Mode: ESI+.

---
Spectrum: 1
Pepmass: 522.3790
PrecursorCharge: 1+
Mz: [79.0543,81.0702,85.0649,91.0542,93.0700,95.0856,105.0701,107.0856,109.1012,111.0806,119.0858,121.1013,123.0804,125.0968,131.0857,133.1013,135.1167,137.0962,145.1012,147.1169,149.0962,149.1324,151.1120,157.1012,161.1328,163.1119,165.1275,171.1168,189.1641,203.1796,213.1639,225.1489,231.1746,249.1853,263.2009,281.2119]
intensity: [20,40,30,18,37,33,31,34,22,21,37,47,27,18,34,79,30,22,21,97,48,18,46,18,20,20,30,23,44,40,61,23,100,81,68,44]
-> The ion is C30H52NO6+. Observed at 11.4 min.
Peak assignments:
  79.0543 = C6H7+
  81.0702 = C6H9+
  85.0649 = C5H9O+
  91.0542 = C7H7+
  93.0700 = C7H9+
  95.0856 = C7H11+
  105.0701 = C8H9+
  107.0856 = C8H11+
  109.1012 = C8H13+
  111.0806 = C7H11O+
  119.0858 = C9H11+
  125.0968 = C8H13O+
  131.0857 = C10H11+
  135.1167 = C10H15+
  137.0962 = C9H13O+
  145.1012 = C11H13+
  147.1169 = C11H15+
  149.0962 = C10H13O+
  149.1324 = C11H17+
  151.1120 = C10H15O+
  157.1012 = C12H13+
  161.1328 = C12H17+
  163.1119 = C11H15O+
  165.1275 = C11H17O+
  171.1168 = C13H15+
  189.1641 = C14H21+
  203.1796 = C15H23+
  213.1639 = C16H21+
  225.1489 = C13H21O3+
  231.1746 = C16H23O+
  249.1853 = C16H25O2+
  263.2009 = C17H27O2+
  281.2119 = C17H29O3+

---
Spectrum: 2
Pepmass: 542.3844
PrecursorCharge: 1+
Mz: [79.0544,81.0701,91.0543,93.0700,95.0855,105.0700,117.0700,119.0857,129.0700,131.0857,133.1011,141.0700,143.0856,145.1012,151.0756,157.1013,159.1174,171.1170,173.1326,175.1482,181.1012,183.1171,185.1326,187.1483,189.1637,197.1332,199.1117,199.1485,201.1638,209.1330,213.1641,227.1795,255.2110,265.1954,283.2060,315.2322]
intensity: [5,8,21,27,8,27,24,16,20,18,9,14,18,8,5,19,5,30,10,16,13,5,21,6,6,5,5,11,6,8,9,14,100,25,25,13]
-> The ion is C33H52NO5+. Observed at 11.3 min.
Peak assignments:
  79.0544 = C6H7+
  81.0701 = C6H9+
  91.0543 = C7H7+
  93.0700 = C7H9+
  95.0855 = C7H11+
  105.0700 = C8H9+
  117.0700 = C9H9+
  119.0857 = C9H11+
  129.0700 = C10H9+
  131.0857 = C10H11+
  141.0700 = C11H9+
  143.0856 = C11H11+
  145.1012 = C11H13+
  151.0756 = C9H11O2+
  157.1013 = C12H13+
  159.1174 = C12H15+
  171.1170 = C13H15+
  173.1326 = C13H17+
  175.1482 = C13H19+
  181.1012 = C14H13+
  183.1171 = C14H15+
  185.1326 = C14H17+
  187.1483 = C14H19+
  189.1637 = C14H21+
  197.1332 = C15H17+
  199.1117 = C14H15O+
  199.1485 = C15H19+
  201.1638 = C15H21+
  209.1330 = C16H17+
  213.1641 = C16H21+
  227.1795 = C17H23+
  255.2110 = C19H27+
  265.1954 = C20H25+
  283.2060 = C20H27O+
  315.2322 = C21H31O2+

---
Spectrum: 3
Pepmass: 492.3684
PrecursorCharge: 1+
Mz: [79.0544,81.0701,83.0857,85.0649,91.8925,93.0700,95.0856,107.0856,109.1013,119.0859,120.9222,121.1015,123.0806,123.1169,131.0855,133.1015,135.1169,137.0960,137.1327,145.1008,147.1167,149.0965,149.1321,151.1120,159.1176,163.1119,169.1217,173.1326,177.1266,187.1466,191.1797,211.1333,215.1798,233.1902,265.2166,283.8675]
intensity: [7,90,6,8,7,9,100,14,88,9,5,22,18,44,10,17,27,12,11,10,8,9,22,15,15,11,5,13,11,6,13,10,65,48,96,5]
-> C29H50NO5+; most likely C29H46O5 as [M+NH4]+. No structure assigned. Likely class: Fatty Acyls. Observed at 11.2 min.
Peak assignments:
  79.0544 = C6H7+
  81.0701 = C6H9+
  83.0857 = C6H11+
  85.0649 = C5H9O+
  93.0700 = C7H9+
  95.0856 = C7H11+
  107.0856 = C8H11+
  109.1013 = C8H13+
  119.0859 = C9H11+
  123.1169 = C9H15+
  131.0855 = C10H11+
  135.1169 = C10H15+
  137.0960 = C9H13O+
  137.1327 = C10H17+
  145.1008 = C11H13+
  147.1167 = C11H15+
  149.0965 = C10H13O+
  149.1321 = C11H17+
  151.1120 = C10H15O+
  159.1176 = C12H15+
  163.1119 = C11H15O+
  169.1217 = C10H17O2+
  173.1326 = C13H17+
  191.1797 = C14H23+
  211.1333 = C12H19O3+
  215.1798 = C16H23+
  233.1902 = C16H25O+
  265.2166 = C17H29O2+

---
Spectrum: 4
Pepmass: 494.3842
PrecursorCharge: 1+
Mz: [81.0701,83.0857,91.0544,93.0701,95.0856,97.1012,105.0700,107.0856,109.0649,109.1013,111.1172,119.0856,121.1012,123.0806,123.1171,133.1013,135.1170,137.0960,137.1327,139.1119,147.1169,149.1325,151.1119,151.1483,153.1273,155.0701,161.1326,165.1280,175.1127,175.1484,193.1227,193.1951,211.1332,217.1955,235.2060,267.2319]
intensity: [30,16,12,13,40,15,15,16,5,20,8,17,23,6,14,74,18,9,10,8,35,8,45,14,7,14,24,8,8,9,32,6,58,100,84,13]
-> The ion is C29H52NO5+. Likely class: Fatty Acyls. Observed at 11.4 min.
Peak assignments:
  81.0701 = C6H9+
  83.0857 = C6H11+
  91.0544 = C7H7+
  93.0701 = C7H9+
  95.0856 = C7H11+
  97.1012 = C7H13+
  105.0700 = C8H9+
  107.0856 = C8H11+
  109.0649 = C7H9O+
  109.1013 = C8H13+
  111.1172 = C8H15+
  119.0856 = C9H11+
  123.1171 = C9H15+
  135.1170 = C10H15+
  137.0960 = C9H13O+
  137.1327 = C10H17+
  139.1119 = C9H15O+
  147.1169 = C11H15+
  149.1325 = C11H17+
  151.1119 = C10H15O+
  151.1483 = C11H19+
  153.1273 = C10H17O+
  155.0701 = C8H11O3+
  161.1326 = C12H17+
  165.1280 = C11H17O+
  175.1127 = C12H15O+
  175.1484 = C13H19+
  193.1227 = C12H17O2+
  193.1951 = C14H25+
  211.1332 = C12H19O3+
  217.1955 = C16H25+
  235.2060 = C16H27O+
  267.2319 = C17H31O2+

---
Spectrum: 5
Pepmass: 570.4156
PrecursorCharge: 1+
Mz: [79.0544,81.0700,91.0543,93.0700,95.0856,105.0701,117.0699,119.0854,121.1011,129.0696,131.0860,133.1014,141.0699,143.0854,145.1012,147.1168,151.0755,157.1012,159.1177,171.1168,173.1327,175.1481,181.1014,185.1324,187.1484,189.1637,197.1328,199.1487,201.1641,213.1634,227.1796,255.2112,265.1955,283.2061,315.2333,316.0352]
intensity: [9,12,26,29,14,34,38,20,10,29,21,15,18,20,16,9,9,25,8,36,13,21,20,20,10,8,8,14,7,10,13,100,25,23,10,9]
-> Tentative composition C35H56NO5+. Observed at 11.3 min.
Peak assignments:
  79.0544 = C6H7+
  81.0700 = C6H9+
  91.0543 = C7H7+
  93.0700 = C7H9+
  95.0856 = C7H11+
  105.0701 = C8H9+
  117.0699 = C9H9+
  119.0854 = C9H11+
  129.0696 = C10H9+
  131.0860 = C10H11+
  141.0699 = C11H9+
  143.0854 = C11H11+
  145.1012 = C11H13+
  147.1168 = C11H15+
  151.0755 = C9H11O2+
  157.1012 = C12H13+
  159.1177 = C12H15+
  171.1168 = C13H15+
  173.1327 = C13H17+
  175.1481 = C13H19+
  181.1014 = C14H13+
  185.1324 = C14H17+
  187.1484 = C14H19+
  189.1637 = C14H21+
  197.1328 = C15H17+
  199.1487 = C15H19+
  201.1641 = C15H21+
  213.1634 = C16H21+
  227.1796 = C17H23+
  255.2112 = C19H27+
  265.1955 = C20H25+
  283.2061 = C20H27O+

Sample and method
Species: Pseudo-nitzschia cuspidata
Acquired on: Q Exactive
Treatment: jasmonic acid
Method: Q Exactive
Data set: 220420 PcuspJA EnvMetabOrbi
